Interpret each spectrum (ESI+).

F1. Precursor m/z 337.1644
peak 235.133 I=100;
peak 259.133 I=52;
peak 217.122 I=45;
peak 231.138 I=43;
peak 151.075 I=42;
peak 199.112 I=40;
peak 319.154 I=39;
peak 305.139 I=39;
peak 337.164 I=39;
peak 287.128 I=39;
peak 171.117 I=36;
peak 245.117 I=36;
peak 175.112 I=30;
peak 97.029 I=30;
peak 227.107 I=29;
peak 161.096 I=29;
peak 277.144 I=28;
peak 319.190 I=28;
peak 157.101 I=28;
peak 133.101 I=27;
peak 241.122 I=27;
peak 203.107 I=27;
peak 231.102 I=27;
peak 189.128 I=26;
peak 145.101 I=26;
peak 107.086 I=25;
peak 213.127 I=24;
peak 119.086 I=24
Composition C18H25O6+; not identified further. (p = 1.00). Elutes at 462 s.
Peak formulas, by exact mass: 97.029 C5H5O2+; 107.086 C8H11+; 119.086 C9H11+; 133.101 C10H13+; 151.075 C9H11O2+; 157.101 C12H13+; 161.096 C11H13O+; 171.117 C13H15+; 175.112 C12H15O+; 189.128 C13H17O+; 199.112 C14H15O+; 203.107 C13H15O2+; 213.127 C15H17O+; 217.122 C14H17O2+; 227.107 C15H15O2+; 231.102 C14H15O3+; 231.138 C15H19O2+; 235.133 C14H19O3+; 241.122 C16H17O2+ (loss of C2H8O4); 245.117 C15H17O3+ (loss of C3H8O3); 259.133 C16H19O3+ (loss of C2H6O3); 277.144 C16H21O4+ (loss of C2H4O2); 287.128 C17H19O4+ (loss of CH6O2); 305.139 C17H21O5+ (loss of CH4O); 319.154 C18H23O5+ (loss of H2O); 337.164 precursor

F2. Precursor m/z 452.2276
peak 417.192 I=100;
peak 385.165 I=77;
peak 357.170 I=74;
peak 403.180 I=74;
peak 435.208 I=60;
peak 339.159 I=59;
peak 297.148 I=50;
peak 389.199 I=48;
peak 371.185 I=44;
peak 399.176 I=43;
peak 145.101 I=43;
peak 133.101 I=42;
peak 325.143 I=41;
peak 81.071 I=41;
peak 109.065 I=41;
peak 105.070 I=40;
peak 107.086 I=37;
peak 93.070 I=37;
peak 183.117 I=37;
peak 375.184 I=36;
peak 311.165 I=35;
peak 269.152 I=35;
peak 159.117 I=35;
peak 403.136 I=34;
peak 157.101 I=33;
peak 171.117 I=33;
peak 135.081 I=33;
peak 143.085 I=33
Ion C23H34NO8+, likely [M+NH4]+ of C23H30O8; structure open. (p = 0.96). Elutes at 462 s.
Peak formulas, by exact mass: 81.071 C6H9+; 93.070 C7H9+; 105.070 C8H9+; 107.086 C8H11+; 109.065 C7H9O+; 133.101 C10H13+; 135.081 C9H11O+; 143.085 C11H11+; 157.101 C12H13+; 159.117 C12H15+; 171.117 C13H15+; 183.117 C14H15+; 311.165 C20H23O3+; 339.159 C21H23O4+; 357.170 C21H25O5+ (loss of C2H9NO3); 371.185 C22H27O5+ (loss of CH7NO3); 385.165 C22H25O6+ (loss of CH9NO2); 417.192 C23H29O7+ (loss of H2O + NH3)

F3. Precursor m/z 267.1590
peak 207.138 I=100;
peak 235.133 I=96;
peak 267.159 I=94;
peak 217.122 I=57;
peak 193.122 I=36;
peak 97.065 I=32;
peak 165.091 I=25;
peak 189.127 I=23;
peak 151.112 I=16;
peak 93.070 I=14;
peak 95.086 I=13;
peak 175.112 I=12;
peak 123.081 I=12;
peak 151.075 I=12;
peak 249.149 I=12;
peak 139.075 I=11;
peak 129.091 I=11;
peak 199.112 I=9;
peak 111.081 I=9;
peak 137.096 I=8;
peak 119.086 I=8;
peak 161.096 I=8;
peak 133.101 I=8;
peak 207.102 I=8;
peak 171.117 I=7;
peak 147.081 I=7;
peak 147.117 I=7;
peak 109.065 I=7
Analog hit: Methyl jasmonate | CCC=CCC1C(=O)CCC1CC(=O)OC | [M+H]+ | delta +42.0106 | +C2H2O. 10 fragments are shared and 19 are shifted. So [M+H]+ of C15H22O4. The formula is firmer than the structure. Elutes at 465 s.
Peak formulas, by exact mass: 93.070 C7H9+; 95.086 C7H11+; 97.065 C6H9O+; 109.065 C7H9O+; 111.081 C7H11O+; 119.086 C9H11+; 123.081 C8H11O+; 133.101 C10H13+; 137.096 C9H13O+; 139.075 C8H11O2+; 147.081 C10H11O+; 147.117 C11H15+; 151.075 C9H11O2+; 151.112 C10H15O+; 161.096 C11H13O+; 165.091 C10H13O2+; 175.112 C12H15O+ (loss of C3H8O3); 189.127 C13H17O+ (loss of C2H6O3); 193.122 C12H17O2+ (loss of C3H6O2); 207.102 C12H15O3+ (loss of C3H8O); 207.138 C13H19O2+ (loss of C2H4O2); 217.122 C14H17O2+ (loss of CH6O2); 235.133 C14H19O3+ (loss of CH4O); 249.149 C15H21O3+ (loss of H2O); 267.159 precursor

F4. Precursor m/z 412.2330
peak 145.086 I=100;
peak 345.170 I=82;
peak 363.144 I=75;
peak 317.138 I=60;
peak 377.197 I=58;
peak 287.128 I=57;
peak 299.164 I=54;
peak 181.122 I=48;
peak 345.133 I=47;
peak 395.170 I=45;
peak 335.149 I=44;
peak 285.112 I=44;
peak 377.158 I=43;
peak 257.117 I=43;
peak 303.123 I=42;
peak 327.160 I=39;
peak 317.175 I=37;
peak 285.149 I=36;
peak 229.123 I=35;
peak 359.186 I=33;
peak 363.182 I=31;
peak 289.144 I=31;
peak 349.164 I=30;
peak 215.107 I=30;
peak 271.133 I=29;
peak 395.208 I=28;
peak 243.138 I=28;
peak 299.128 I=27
Ion C21H34NO7+, likely [M+NH4]+ of C21H30O7; structure open. (p = 0.95). Elutes at 465 s.
Peak formulas, by exact mass: 181.122 C11H17O2+; 215.107 C14H15O2+; 285.149 C18H21O3+; 299.128 C18H19O4+; 299.164 C19H23O3+; 317.138 C18H21O5+ (loss of C3H13NO2); 317.175 C19H25O4+ (loss of C2H9NO3); 327.160 C20H23O4+ (loss of CH11NO3); 335.149 C18H23O6+ (loss of C3H11NO); 345.170 C20H25O5+ (loss of CH9NO2); 359.186 C21H27O5+ (loss of 2 H2O + NH3); 363.182 C20H27O6+ (loss of CH7NO); 377.197 C21H29O6+ (loss of H2O + NH3); 395.208 C21H31O7+ (loss of NH3)

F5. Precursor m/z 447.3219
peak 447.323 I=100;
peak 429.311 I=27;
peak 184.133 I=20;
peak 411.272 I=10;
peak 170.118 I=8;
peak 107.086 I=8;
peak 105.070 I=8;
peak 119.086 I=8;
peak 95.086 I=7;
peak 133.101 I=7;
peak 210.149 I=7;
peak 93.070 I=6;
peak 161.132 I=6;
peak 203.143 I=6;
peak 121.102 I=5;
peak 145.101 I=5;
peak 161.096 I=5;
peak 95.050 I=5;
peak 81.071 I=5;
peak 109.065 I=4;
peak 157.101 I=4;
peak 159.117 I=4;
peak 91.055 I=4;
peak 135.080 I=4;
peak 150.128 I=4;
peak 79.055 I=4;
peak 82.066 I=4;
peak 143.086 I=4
Composition C26H43N2O4+; not identified further. (p = 1.00). Elutes at 460 s.
Peak formulas, by exact mass: 79.055 C6H7+; 81.071 C6H9+; 82.066 C5H8N+; 91.055 C7H7+; 93.070 C7H9+; 95.050 C6H7O+; 95.086 C7H11+; 105.070 C8H9+; 107.086 C8H11+; 109.065 C7H9O+; 119.086 C9H11+; 121.102 C9H13+; 133.101 C10H13+; 135.080 C9H11O+; 143.086 C11H11+; 150.128 C10H16N+; 157.101 C12H13+; 159.117 C12H15+; 161.096 C11H13O+; 161.132 C12H17+; 170.118 C9H16NO2+; 184.133 C10H18NO2+; 203.143 C14H19O+; 210.149 C12H20NO2+; 429.311 C26H41N2O3+ (loss of H2O); 447.323 precursor

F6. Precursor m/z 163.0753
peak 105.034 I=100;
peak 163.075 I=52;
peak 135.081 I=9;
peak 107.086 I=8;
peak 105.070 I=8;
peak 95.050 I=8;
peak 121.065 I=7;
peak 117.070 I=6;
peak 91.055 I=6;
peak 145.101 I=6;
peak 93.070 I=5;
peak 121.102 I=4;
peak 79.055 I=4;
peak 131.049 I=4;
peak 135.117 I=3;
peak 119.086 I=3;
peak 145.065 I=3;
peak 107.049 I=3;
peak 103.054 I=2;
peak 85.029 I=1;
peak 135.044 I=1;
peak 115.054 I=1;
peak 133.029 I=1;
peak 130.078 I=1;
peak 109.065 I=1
Composition C10H11O2+; not identified further. (p = 1.00). Elutes at 453 s.
Peak formulas, by exact mass: 79.055 C6H7+ (loss of C4H4O2); 91.055 C7H7+ (loss of C3H4O2); 93.070 C7H9+ (loss of C3H2O2); 95.050 C6H7O+ (loss of C4H4O); 105.034 C7H5O+ (loss of C3H6O); 105.070 C8H9+ (loss of C2H2O2); 107.086 C8H11+ (loss of C2O2); 117.070 C9H9+ (loss of CH2O2); 121.065 C8H9O+ (loss of C2H2O); 135.081 C9H11O+ (loss of CO); 163.075 precursor

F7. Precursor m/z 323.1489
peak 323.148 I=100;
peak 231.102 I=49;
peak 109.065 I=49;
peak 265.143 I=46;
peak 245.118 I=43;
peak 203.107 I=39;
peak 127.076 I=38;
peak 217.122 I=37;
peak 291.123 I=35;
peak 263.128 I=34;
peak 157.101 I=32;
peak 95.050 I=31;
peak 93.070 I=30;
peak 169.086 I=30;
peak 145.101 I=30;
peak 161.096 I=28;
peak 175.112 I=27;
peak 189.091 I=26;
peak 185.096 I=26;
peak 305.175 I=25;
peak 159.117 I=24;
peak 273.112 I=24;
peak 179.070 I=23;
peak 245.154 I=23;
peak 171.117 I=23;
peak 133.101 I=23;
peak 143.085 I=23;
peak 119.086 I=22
Composition C17H23O6+; not identified further. (p = 1.00). Elutes at 454 s.
Peak formulas, by exact mass: 93.070 C7H9+; 95.050 C6H7O+; 109.065 C7H9O+; 119.086 C9H11+; 127.076 C7H11O2+; 133.101 C10H13+; 143.085 C11H11+; 157.101 C12H13+; 159.117 C12H15+; 161.096 C11H13O+; 169.086 C9H13O3+; 171.117 C13H15+; 175.112 C12H15O+; 179.070 C10H11O3+; 185.096 C13H13O+; 189.091 C12H13O2+; 203.107 C13H15O2+; 217.122 C14H17O2+; 231.102 C14H15O3+ (loss of C3H8O3); 245.118 C15H17O3+ (loss of C2H6O3); 245.154 C16H21O2+ (loss of CH2O4); 263.128 C15H19O4+ (loss of C2H4O2); 265.143 C15H21O4+ (loss of C2H2O2); 273.112 C16H17O4+ (loss of CH6O2); 291.123 C16H19O5+ (loss of CH4O); 323.148 precursor

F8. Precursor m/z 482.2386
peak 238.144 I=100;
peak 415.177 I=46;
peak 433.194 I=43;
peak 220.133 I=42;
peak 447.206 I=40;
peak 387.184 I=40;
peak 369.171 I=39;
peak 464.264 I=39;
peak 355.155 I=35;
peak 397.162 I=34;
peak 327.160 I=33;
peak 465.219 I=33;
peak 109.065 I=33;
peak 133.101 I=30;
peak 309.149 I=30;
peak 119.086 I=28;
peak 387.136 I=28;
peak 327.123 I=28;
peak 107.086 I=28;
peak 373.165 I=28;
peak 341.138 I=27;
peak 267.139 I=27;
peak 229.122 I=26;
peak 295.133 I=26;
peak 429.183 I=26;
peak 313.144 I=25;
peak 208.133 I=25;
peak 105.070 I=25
Composition C24H36NO9+; not identified further. (p = 1.00). Elutes at 462 s.
Peak formulas, by exact mass: 105.070 C8H9+; 107.086 C8H11+; 109.065 C7H9O+; 119.086 C9H11+; 133.101 C10H13+; 208.133 C12H18NO2+; 220.133 C13H18NO2+; 238.144 C13H20NO3+; 355.155 C21H23O5+; 369.171 C22H25O5+; 373.165 C21H25O6+; 415.177 C23H27O7+ (loss of CH9NO2)

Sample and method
Source given for the study: environmental samples
MS platform: Q Exactive
Sample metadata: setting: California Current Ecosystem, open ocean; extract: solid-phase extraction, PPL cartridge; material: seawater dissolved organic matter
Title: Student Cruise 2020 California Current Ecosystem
